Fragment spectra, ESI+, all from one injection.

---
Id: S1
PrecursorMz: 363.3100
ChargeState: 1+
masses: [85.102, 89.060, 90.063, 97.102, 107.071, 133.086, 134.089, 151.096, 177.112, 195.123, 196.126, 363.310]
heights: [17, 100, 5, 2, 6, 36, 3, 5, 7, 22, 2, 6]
annotation: ["C6H13+", null, null, null, "C4H11O3+", null, null, "C6H15O4+", null, "C8H19O5+", null, "precursor"]
Assignment: Composition C20H43O5+; not identified further. Likely class: Organooxygen compounds. (p = 1.00). Observed at 333 s.

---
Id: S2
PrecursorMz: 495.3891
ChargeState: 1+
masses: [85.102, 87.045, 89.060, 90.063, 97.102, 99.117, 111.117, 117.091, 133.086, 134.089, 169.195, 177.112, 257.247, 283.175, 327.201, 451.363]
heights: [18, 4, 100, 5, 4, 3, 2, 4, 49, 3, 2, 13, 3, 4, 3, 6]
annotation: ["C6H13+", "C4H7O2+", "C4H9O2+", null, "C7H13+", "C7H15+", "C8H15+", "C6H13O2+", "C6H13O3+", null, "C12H25+", "C8H17O4+", "C16H33O2+", "C12H27O7+", "C14H31O8+", null]
Assignment: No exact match. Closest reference: Laureth-5, CCCCCCCCCCCCOCCOCCOCCOCCOCCO ([M+H]+ 407.3367), shifted by +88.0524 (+C4H8O2). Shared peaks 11, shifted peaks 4. Ion C26H55O8+, neutral C26H54O8. Treat the relationship as a lead only. Observed at 333 s.

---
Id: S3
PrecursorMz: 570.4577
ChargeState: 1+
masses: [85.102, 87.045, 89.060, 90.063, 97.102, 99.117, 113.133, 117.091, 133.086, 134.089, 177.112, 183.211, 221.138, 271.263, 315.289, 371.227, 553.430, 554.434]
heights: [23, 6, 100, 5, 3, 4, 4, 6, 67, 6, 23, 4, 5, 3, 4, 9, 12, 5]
annotation: ["C6H13+", "C4H7O2+", "C4H9O2+", null, "C7H13+", "C7H15+", "C8H17+", "C6H13O2+", "C6H13O3+", null, "C8H17O4+", "C13H27+", "C10H21O5+", "C17H35O2+", null, "C16H35O9+", "C29H61O9+ (loss of NH3)", null]
Assignment: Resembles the [M+NH4]+ spectrum of Polidocanol (CCCCCCCCCCCCOCCOCCOCCOCCOCCOCCOCCOCCOCCO, m/z 600.4681); the precursor differs by -CH2O. (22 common, 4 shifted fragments) Ion C29H64NO9+, neutral C29H60O9. The scaffold is a hypothesis. Observed at 333 s.

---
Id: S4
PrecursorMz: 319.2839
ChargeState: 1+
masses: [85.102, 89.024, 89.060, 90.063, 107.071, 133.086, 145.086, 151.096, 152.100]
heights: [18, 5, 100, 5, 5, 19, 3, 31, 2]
annotation: ["C6H13+", null, null, null, "C4H11O3+", null, null, "C6H15O4+", null]
Assignment: Formula C18H38O4, ion [M+H]+. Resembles Triethylene Glycol Monododecyl Ether (CCCCCCCCCCCCOCCOCCOCCO) but not peak for peak; possibly an isomer. Chain isomers are possible. Observed at 333 s.

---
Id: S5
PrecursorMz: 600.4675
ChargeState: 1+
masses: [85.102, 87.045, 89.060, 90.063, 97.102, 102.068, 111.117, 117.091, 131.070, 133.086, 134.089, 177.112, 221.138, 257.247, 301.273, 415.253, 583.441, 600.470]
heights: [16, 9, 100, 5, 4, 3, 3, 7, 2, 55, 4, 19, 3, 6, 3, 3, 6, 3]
annotation: ["C6H13+", "C4H7O2+", "C4H9O2+", null, "C7H13+", null, null, "C6H13O2+", null, "C6H13O3+", null, "C8H17O4+", null, "C16H33O2+", null, null, "C30H63O10+ (loss of NH3)", "precursor"]
Assignment: Likely formula C30H62O10 ([M+NH4]+, ion C30H66NO10+). Likely class: Organooxygen compounds. (p = 0.96). Observed at 333 s.
Possible structures for C30H62O10 [M+NH4]+ (probability): CCCCCCCCCCOCC(C)OCC(C)OCCOCCOCCOCCOCCOCCOCCO 0.51 | Polidocanol, CCCCCCCCCCCCOCCOCCOCCOCCOCCOCCOCCOCCOCCO 0.03 | other 0.46

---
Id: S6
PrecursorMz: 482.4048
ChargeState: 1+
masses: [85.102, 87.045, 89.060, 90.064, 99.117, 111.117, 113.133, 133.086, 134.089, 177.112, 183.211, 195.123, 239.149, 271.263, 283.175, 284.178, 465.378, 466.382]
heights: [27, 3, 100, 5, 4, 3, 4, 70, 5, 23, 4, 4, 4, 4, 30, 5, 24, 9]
annotation: ["C6H13+", null, null, null, "C7H15+", null, null, null, null, null, null, null, "C10H23O6+", null, "C12H27O7+", null, "C25H53O7+ (loss of NH3)", null]
Assignment: Likely formula C25H52O7 ([M+NH4]+, ion C25H56NO7+). Likely class: Organooxygen compounds. (p = 0.99). Observed at 334 s.
Possible structures for C25H52O7 [M+NH4]+ (probability): CCCCCCCCCCCCCOCCOCCOCCOCCOCCOCCO 0.30 | CC(C)CCCCCCCCCCOCCOCCOCCOCCOCCOCCO 0.09 | other 0.61

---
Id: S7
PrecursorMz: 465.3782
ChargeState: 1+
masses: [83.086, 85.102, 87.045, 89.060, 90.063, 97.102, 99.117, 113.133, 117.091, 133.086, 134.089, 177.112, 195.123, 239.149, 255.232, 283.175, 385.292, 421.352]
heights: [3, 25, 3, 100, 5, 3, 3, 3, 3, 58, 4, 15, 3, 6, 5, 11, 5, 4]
annotation: [null, "C6H13+", null, null, null, null, null, null, null, null, null, null, null, "C10H23O6+", "C16H31O2+", "C12H27O7+", null, "C23H49O6+ (loss of C2H4O)"]
Assignment: Likely formula C25H52O7 ([M+H]+, ion C25H53O7+). Likely class: Organooxygen compounds. (p = 0.99). Observed at 335 s.
Possible structures for C25H52O7 [M+H]+ (probability): CCCCCCCCCCCCCOCCOCCOCCOCCOCCOCCO 0.30 | CC(C)CCCCCCCCCCOCCOCCOCCOCCOCCOCCO 0.05 | other 0.65

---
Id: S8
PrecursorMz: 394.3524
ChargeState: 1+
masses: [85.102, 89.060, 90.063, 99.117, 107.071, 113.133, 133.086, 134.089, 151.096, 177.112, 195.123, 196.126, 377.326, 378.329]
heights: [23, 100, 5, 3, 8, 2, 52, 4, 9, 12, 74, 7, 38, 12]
annotation: ["C6H13+", null, null, null, "C4H11O3+", null, null, null, "C6H15O4+", null, "C8H19O5+", null, "C21H45O5+ (loss of NH3)", null]
Assignment: Likely formula C21H44O5 ([M+NH4]+, ion C21H48NO5+). Likely class: Organooxygen compounds. (p = 0.97). Observed at 337 s.
Possible structures for C21H44O5 [M+NH4]+ (probability): 2-[2-[2-(2-tridecoxyethoxy)ethoxy]ethoxy]ethanol, CCCCCCCCCCCCCOCCOCCOCCOCCO 0.30 | 2-[2-[2-[2-(11-methyldodecoxy)ethoxy]ethoxy]ethoxy]ethanol, CC(C)CCCCCCCCCCOCCOCCOCCOCCO 0.05 | other 0.65

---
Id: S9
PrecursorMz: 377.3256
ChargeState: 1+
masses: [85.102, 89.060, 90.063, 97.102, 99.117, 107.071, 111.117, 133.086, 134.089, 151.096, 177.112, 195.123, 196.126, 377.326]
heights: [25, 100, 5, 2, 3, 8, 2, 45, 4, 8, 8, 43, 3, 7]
annotation: ["C6H13+", null, null, null, null, "C4H11O3+", null, null, null, "C6H15O4+", null, "C8H19O5+", null, "precursor"]
Assignment: Composition C21H45O5+; not identified further. Likely class: Organooxygen compounds. (p = 1.00). Observed at 337 s.

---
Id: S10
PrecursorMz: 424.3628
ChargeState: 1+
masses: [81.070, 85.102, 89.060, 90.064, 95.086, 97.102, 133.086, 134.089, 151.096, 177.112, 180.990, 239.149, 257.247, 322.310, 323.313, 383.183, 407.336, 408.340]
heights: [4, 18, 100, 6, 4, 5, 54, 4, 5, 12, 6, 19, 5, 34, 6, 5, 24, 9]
annotation: ["C6H9+", "C6H13+", null, null, "C7H11+", "C7H13+", null, null, "C6H15O4+", null, null, "C10H23O6+", null, "C21H40NO+", null, null, "C22H47O6+ (loss of NH3)", null]
Assignment: Composition C22H50NO6+; not identified further. Likely class: Organooxygen compounds. (p = 1.00). Observed at 338 s.

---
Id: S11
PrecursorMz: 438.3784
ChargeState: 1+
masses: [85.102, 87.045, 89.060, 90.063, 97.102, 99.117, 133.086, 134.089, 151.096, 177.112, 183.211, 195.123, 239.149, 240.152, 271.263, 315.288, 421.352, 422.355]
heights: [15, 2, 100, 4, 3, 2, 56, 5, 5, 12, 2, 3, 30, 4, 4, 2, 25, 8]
annotation: ["C6H13+", null, null, null, null, null, null, null, "C6H15O4+", null, null, null, "C10H23O6+", null, null, null, "C23H49O6+ (loss of NH3)", null]
Assignment: Likely formula C23H48O6 ([M+NH4]+, ion C23H52NO6+). Likely class: Organooxygen compounds. (p = 0.99). Observed at 342 s.
Possible structures for C23H48O6 [M+NH4]+ (probability): 2-[2-[2-[2-(2-tridecoxyethoxy)ethoxy]ethoxy]ethoxy]ethanol, CCCCCCCCCCCCCOCCOCCOCCOCCOCCO 0.30 | other 0.70

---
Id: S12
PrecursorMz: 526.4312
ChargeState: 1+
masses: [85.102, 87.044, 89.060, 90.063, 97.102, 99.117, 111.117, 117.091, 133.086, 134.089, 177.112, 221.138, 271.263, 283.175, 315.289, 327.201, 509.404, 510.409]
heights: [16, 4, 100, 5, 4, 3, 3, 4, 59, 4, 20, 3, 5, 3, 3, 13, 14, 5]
annotation: ["C6H13+", null, null, null, null, null, null, "C6H13O2+", null, null, null, null, "C17H35O2+", null, null, "C14H31O8+", "C27H57O8+ (loss of NH3)", null]
Assignment: Likely formula C27H56O8 ([M+NH4]+, ion C27H60NO8+). Likely class: Organooxygen compounds. (p = 0.95). Observed at 343 s.
Possible structures for C27H56O8 [M+NH4]+ (probability): CCCCCCCCCCCCCOCCOCCOCCOCCOCCOCCOCCO 0.19 | CCCCCCCCCCCC(C)OCCOCCOCCOCCOCCOCCOCCO (in silico) 0.10 | other 0.71

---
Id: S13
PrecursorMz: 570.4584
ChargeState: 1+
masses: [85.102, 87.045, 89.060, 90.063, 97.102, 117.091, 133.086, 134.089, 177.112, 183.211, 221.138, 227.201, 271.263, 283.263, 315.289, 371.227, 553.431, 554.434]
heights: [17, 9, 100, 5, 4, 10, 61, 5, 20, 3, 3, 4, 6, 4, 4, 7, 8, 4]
annotation: ["C6H13+", "C4H7O2+", "C4H9O2+", null, "C7H13+", "C6H13O2+", "C6H13O3+", null, "C8H17O4+", "C13H27+", "C10H21O5+", null, "C17H35O2+", null, null, "C16H35O9+", "C29H61O9+ (loss of NH3)", null]
Assignment: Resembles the [M+NH4]+ spectrum of Polidocanol (CCCCCCCCCCCCOCCOCCOCCOCCOCCOCCOCCOCCOCCO, m/z 600.4681); the precursor differs by -CH2O. 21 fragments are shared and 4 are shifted. Formula C29H60O9, [M+NH4]+. The formula is firmer than the structure. Observed at 344 s.

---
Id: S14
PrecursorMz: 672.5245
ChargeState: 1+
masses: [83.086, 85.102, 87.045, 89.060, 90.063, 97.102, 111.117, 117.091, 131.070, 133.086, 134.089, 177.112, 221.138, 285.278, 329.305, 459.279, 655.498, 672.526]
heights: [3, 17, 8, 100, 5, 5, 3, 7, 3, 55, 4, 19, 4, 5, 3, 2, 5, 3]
annotation: [null, "C6H13+", "C4H7O2+", "C4H9O2+", null, "C7H13+", null, "C6H13O2+", null, "C6H13O3+", null, "C8H17O4+", null, "C18H37O2+", null, null, "C34H71O11+ (loss of NH3)", "precursor"]
Assignment: Likely formula C34H70O11 ([M+NH4]+, ion C34H74NO11+). Likely class: Organooxygen compounds. (p = 0.98). Observed at 347 s.
Possible structures for C34H70O11 [M+NH4]+ (probability): CCCCCCCCCCCCCCOCCOCCOCCOCCOCCOCCOCCOCCOCCOCCO 0.50 | other 0.50

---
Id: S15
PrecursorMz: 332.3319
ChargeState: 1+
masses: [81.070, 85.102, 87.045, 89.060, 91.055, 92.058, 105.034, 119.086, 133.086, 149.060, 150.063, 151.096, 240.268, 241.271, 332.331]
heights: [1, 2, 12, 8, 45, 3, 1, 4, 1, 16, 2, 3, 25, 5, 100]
annotation: [null, "C6H13+", null, null, "C7H7+", null, null, "C9H11+", null, null, null, null, "C16H34N+ (loss of C7H8)", null, "precursor"]
Assignment: Composition C23H42N+; not identified further. Likely class: Benzene and substituted derivatives. (p = 1.00). Observed at 347 s.

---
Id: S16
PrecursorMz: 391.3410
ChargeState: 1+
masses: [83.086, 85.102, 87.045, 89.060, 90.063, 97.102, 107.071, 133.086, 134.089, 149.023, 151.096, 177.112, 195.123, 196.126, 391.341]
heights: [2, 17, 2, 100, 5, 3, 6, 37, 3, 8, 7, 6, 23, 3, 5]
annotation: [null, "C6H13+", null, null, null, null, "C4H11O3+", null, null, null, "C6H15O4+", null, "C8H19O5+", null, "precursor"]
Assignment: Composition C22H47O5+; not identified further. Likely class: Organooxygen compounds. (p = 1.00). Observed at 348 s.

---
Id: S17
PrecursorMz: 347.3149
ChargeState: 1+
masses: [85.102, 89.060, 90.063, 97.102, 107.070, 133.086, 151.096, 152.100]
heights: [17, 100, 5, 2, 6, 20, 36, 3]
annotation: ["C6H13+", null, null, null, "C4H11O3+", null, "C6H15O4+", null]
Assignment: Composition C20H43O4+; not identified further. Likely class: Organooxygen compounds. (p = 1.00). Observed at 356 s.

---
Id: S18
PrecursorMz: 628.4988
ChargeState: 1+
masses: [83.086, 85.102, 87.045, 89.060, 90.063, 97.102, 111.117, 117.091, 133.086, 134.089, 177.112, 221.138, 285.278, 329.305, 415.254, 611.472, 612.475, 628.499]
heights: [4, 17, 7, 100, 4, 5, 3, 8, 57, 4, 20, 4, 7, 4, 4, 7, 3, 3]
annotation: ["C6H11+", "C6H13+", "C4H7O2+", "C4H9O2+", null, "C7H13+", "C8H15+", "C6H13O2+", "C6H13O3+", null, "C8H17O4+", "C10H21O5+", "C18H37O2+", "C20H41O3+", "C18H39O10+", "C32H67O10+ (loss of NH3)", null, "precursor"]
Assignment: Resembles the [M+NH4]+ spectrum of Polidocanol (CCCCCCCCCCCCOCCOCCOCCOCCOCCOCCOCCOCCOCCO, m/z 600.4681); the precursor differs by +C2H4. (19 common, 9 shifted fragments) Likely C32H66O10, observed as [M+NH4]+. Suggests C2H4 more (chain two carbons longer, or two methyls). The scaffold is a hypothesis. Observed at 365 s.

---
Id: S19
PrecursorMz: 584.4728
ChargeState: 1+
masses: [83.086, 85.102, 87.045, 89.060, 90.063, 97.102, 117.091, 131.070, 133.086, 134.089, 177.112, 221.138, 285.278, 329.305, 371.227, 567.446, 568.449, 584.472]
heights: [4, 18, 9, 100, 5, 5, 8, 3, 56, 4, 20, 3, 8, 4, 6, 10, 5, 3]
annotation: [null, "C6H13+", "C4H7O2+", "C4H9O2+", null, "C7H13+", "C6H13O2+", null, "C6H13O3+", null, "C8H17O4+", null, "C18H37O2+", null, "C16H35O9+", "C30H63O9+ (loss of NH3)", null, "precursor"]
Assignment: Composition C30H66NO9+; not identified further. Likely class: Organooxygen compounds. (p = 1.00). Observed at 369 s.

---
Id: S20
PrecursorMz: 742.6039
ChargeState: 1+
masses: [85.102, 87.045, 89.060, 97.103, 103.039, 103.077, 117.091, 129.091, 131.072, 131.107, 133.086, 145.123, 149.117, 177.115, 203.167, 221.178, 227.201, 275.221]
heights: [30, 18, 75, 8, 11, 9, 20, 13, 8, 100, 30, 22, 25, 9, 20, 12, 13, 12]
annotation: ["C6H13+", "C4H7O2+", null, null, "C4H7O3+", null, "C6H13O2+", "C7H13O2+", null, "C7H15O2+", null, "C8H17O2+", "C7H17O3+", null, "C14H21N+•", "C14H23NO+•", "C14H27O2+", "C15H31O4+"]
Assignment: Composition C39H84NO11+; not identified further. Likely class: Organooxygen compounds. (p = 0.90). Observed at 371 s.

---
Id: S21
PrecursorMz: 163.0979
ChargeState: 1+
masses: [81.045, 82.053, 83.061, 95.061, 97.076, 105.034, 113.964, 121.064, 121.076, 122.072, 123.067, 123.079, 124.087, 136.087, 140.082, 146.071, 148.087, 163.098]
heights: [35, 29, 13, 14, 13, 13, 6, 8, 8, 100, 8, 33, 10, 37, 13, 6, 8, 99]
annotation: ["C4H5N2+ (loss of C4H6N2)", null, "C4H7N2+ (loss of C4H4N2)", "C5H7N2+ (loss of C3H4N2)", "C5H9N2+ (loss of C3H2N2)", null, null, null, "C7H9N2+ (loss of CH2N2)", "C6H8N3+ (loss of C2H3N)", "C5H7N4+ (loss of C3H4)", "C6H9N3+•", "C6H10N3+ (loss of C2HN)", "C7H10N3+ (loss of HCN)", null, "C8H8N3+ (loss of NH3)", null, "precursor"]
Assignment: Composition C8H11N4+; not identified further. (p = 1.00). Observed at 385 s.

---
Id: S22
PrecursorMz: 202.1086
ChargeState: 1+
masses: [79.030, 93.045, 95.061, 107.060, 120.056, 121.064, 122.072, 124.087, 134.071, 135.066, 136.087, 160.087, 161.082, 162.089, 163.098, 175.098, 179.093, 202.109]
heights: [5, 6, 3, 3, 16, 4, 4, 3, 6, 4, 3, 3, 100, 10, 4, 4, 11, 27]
annotation: ["C4H3N2+", "C5H5N2+", null, null, "C6H6N3+ (loss of C4H6N2)", null, "C6H8N3+ (loss of C4H4N2)", null, "C7H8N3+ (loss of C3H4N2)", "C6H7N4+ (loss of C4H5N)", null, null, "C8H9N4+ (loss of C2H3N)", null, "C8H11N4+ (loss of C2HN)", "C9H11N4+ (loss of HCN)", null, "precursor"]
Assignment: Composition C10H12N5+; not identified further. (p = 0.99). Observed at 387 s.

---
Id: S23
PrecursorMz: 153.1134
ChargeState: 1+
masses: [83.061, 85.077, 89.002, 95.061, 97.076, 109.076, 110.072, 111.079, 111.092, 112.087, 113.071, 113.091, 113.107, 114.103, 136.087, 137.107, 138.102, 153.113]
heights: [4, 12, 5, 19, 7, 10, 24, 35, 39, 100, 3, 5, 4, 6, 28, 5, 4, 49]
annotation: ["C4H7N2+ (loss of C3H6N2)", "C4H9N2+ (loss of C3H4N2)", null, "C5H7N2+ (loss of C2H6N2)", "C5H9N2+ (loss of C2H4N2)", "C6H9N2+ (loss of CH4N2)", "C5H8N3+ (loss of C2H5N)", null, "C6H11N2+ (loss of CH2N2)", "C5H10N3+ (loss of C2H3N)", null, null, null, "C5H12N3+ (loss of C2HN)", "C7H10N3+ (loss of NH3)", null, null, "precursor"]
Assignment: Composition C7H13N4+; not identified further. (p = 1.00). Observed at 388 s.

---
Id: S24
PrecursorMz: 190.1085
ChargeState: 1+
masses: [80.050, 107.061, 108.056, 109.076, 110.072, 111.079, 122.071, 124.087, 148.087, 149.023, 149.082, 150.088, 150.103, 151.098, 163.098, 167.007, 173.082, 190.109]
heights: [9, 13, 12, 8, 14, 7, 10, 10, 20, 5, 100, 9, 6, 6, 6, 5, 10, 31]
annotation: ["C5H6N+", "C6H7N2+ (loss of C3H5N3)", "C5H6N3+ (loss of C4H6N2)", "C6H9N2+ (loss of C3H3N3)", "C5H8N3+ (loss of C4H4N2)", null, "C6H8N3+ (loss of C3H4N2)", "C6H10N3+ (loss of C3H2N2)", "C8H10N3+ (loss of CH2N2)", null, "C7H9N4+ (loss of C2H3N)", null, "C8H12N3+ (loss of CN2)", "C7H11N4+ (loss of C2HN)", "C8H11N4+ (loss of HCN)", null, "C9H9N4+ (loss of NH3)", "precursor"]
Assignment: Composition C9H12N5+; not identified further. (p = 0.97). Observed at 389 s.

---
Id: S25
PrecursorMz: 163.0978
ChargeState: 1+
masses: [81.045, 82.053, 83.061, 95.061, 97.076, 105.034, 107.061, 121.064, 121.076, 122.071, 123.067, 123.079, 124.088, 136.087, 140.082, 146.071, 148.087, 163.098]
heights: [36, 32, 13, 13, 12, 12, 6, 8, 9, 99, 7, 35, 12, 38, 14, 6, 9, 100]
annotation: ["C4H5N2+ (loss of C4H6N2)", null, "C4H7N2+ (loss of C4H4N2)", "C5H7N2+ (loss of C3H4N2)", "C5H9N2+ (loss of C3H2N2)", null, "C6H7N2+ (loss of C2H4N2)", null, "C7H9N2+ (loss of CH2N2)", "C6H8N3+ (loss of C2H3N)", "C5H7N4+ (loss of C3H4)", "C6H9N3+•", "C6H10N3+ (loss of C2HN)", "C7H10N3+ (loss of HCN)", null, "C8H8N3+ (loss of NH3)", null, "precursor"]
Assignment: Composition C8H11N4+; not identified further. (p = 1.00). Observed at 391 s.

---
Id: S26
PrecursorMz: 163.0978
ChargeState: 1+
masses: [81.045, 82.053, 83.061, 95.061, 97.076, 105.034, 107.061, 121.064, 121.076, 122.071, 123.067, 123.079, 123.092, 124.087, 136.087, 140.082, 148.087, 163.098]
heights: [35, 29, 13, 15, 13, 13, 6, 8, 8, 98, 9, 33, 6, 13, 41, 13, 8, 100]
annotation: ["C4H5N2+ (loss of C4H6N2)", null, "C4H7N2+ (loss of C4H4N2)", "C5H7N2+ (loss of C3H4N2)", "C5H9N2+ (loss of C3H2N2)", null, "C6H7N2+ (loss of C2H4N2)", null, "C7H9N2+ (loss of CH2N2)", "C6H8N3+ (loss of C2H3N)", "C5H7N4+ (loss of C3H4)", "C6H9N3+•", "C7H11N2+ (loss of CN2)", "C6H10N3+ (loss of C2HN)", "C7H10N3+ (loss of HCN)", null, null, "precursor"]
Assignment: Composition C8H11N4+; not identified further. (p = 1.00). Observed at 398 s.

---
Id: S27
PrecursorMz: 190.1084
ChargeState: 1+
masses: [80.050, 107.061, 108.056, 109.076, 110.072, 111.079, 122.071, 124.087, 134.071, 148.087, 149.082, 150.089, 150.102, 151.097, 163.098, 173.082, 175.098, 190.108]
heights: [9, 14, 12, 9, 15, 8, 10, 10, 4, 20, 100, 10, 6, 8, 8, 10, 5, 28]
annotation: ["C5H6N+", "C6H7N2+ (loss of C3H5N3)", "C5H6N3+ (loss of C4H6N2)", "C6H9N2+ (loss of C3H3N3)", "C5H8N3+ (loss of C4H4N2)", null, "C6H8N3+ (loss of C3H4N2)", "C6H10N3+ (loss of C3H2N2)", "C7H8N3+ (loss of C2H4N2)", "C8H10N3+ (loss of CH2N2)", "C7H9N4+ (loss of C2H3N)", null, "C8H12N3+ (loss of CN2)", "C7H11N4+ (loss of C2HN)", "C8H11N4+ (loss of HCN)", "C9H9N4+ (loss of NH3)", null, "precursor"]
Assignment: Composition C9H12N5+; not identified further. (p = 0.97). Observed at 401 s.

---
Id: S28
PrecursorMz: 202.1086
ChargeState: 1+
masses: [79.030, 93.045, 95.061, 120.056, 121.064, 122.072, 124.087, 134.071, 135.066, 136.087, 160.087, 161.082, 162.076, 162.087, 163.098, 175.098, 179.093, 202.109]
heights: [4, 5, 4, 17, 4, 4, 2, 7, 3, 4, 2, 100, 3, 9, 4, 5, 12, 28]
annotation: ["C4H3N2+", "C5H5N2+", null, "C6H6N3+ (loss of C4H6N2)", null, "C6H8N3+ (loss of C4H4N2)", null, "C7H8N3+ (loss of C3H4N2)", null, "C7H10N3+ (loss of C3H2N2)", null, "C8H9N4+ (loss of C2H3N)", null, null, "C8H11N4+ (loss of C2HN)", "C9H11N4+ (loss of HCN)", null, "precursor"]
Assignment: Composition C10H12N5+; not identified further. (p = 0.99). Observed at 402 s.

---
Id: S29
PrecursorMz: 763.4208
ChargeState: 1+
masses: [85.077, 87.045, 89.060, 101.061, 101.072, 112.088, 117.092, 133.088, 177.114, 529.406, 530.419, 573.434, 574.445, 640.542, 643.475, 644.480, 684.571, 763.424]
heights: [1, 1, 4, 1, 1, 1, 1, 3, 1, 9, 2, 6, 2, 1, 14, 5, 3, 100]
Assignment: Unknown. Observed at 404 s.

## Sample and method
Organism or sample type: Homo sapiens
Mass spectrometer: Q Exactive
Preparation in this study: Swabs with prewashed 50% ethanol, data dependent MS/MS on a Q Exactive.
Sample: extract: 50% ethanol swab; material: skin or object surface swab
Dataset: MS Group 4 Person 4.1 through 4.4
MassIVE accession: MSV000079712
